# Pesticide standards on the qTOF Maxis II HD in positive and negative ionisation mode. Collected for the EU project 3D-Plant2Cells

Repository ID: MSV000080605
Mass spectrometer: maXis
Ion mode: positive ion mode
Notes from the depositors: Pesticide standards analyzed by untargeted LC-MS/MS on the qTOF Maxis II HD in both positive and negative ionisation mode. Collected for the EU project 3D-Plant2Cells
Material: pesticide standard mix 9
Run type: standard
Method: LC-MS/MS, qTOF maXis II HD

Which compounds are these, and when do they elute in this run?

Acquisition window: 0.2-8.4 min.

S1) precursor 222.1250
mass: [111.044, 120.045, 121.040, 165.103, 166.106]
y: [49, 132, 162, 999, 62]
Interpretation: Level 2: Formetanate | C11H15N3O2 | [M+H]+ | CNC(=O)Oc1cccc(N=CN(C)C)c1 A positional isomer or stereoisomer could give the same spectrum. Retention time: 16 s.
Peak assignments: m/z 165.103 C9H13N2O+ (*Oc1cccc(N=CN(C)C)c1); m/z 121.040 C6H5N2O+ (C5H11NO lost); m/z 120.045 C7H6NO+ (C4H10N2O lost); m/z 111.044 C6H7O2+ (C5H9N3 lost)

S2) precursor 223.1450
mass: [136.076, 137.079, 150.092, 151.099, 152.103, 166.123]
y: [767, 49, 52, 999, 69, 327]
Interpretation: [M+H]+, C12H18N2O2, CNC(=O)Oc1cc(C)c(N(C)C)c(C)c1, Mexacarbate [level 2] A positional isomer or stereoisomer could give the same spectrum. Retention time: 23 s.
Peak assignments: m/z 166.123 C10H16NO+ (*Oc1cc(C)c(N(C)C)c(C)c1); m/z 151.099 C9H13NO+•; m/z 150.092 C9H12NO+ (C3H7NO lost); m/z 136.076 C8H10NO+ (C4H9NO lost)

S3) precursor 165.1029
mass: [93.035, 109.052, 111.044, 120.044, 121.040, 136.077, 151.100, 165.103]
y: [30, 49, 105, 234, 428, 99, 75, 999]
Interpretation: The ion is C9H13N2O+. May be an in-source fragment. Retention time: 20 s.
Peak assignments: m/z 165.103 precursor; m/z 136.077 C8H10NO+ (CH3N lost); m/z 121.040 C6H5N2O+ (C3H8 lost); m/z 120.044 C7H6NO+ (C2H7N lost); m/z 109.052 C6H7NO+•

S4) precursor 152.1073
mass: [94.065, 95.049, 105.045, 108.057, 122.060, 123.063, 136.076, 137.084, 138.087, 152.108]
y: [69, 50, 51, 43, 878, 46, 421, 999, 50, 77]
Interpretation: The ion is C9H14NO+. May be an in-source fragment. Retention time: 18 s.
Peak assignments: m/z 152.108 precursor; m/z 137.084 C8H11NO+•; m/z 136.076 C8H10NO+ (CH4 lost); m/z 122.060 C7H8NO+ (C2H6 lost); m/z 95.049 C6H7O+ (C3H7N lost); m/z 94.065 C6H8N+ (C3H6O lost)

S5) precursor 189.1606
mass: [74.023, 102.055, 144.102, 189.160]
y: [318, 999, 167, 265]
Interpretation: The ion is C9H21N2O2+. Likely class: Carboxylic acids and derivatives. Retention time: 16 s.
Peak assignments: m/z 189.160 precursor; m/z 144.102 C7H14NO2+ (C2H7N lost); m/z 102.055 C4H8NO2+ (C5H13N lost); m/z 74.023 C2H4NO2+ (C7H17N lost)

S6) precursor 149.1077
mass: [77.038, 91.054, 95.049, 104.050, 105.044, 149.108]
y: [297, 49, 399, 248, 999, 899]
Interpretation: Ion C9H13N2+, likely [M+H]+ of C9H12N2; structure open. Retention time: 20 s.
Peak assignments: m/z 149.108 precursor; m/z 105.044 C6H5N2+ (C3H8 lost); m/z 104.050 C7H6N+ (C2H7N lost); m/z 91.054 C7H7+ (C2H6N2 lost)
Candidates for C9H12N2 [M+H]+, with the chance of each: CN(C)C=Nc1ccccc1, p=0.46; none of these, p=0.54

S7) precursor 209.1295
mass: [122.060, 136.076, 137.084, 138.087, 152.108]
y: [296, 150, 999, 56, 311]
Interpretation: [M+H]+ of Aminocarb (C11H16N2O2); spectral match. CN=C(O)Oc1ccc(N(C)C)c(C)c1. Retention time: 16 s.
Peak assignments: m/z 152.108 C9H14NO+ (*Oc1ccc(N(C)C)c(C)c1); m/z 137.084 C8H11NO+•; m/z 136.076 C8H10NO+ (C3H7NO lost); m/z 122.060 C7H8NO+ (C4H9NO lost)
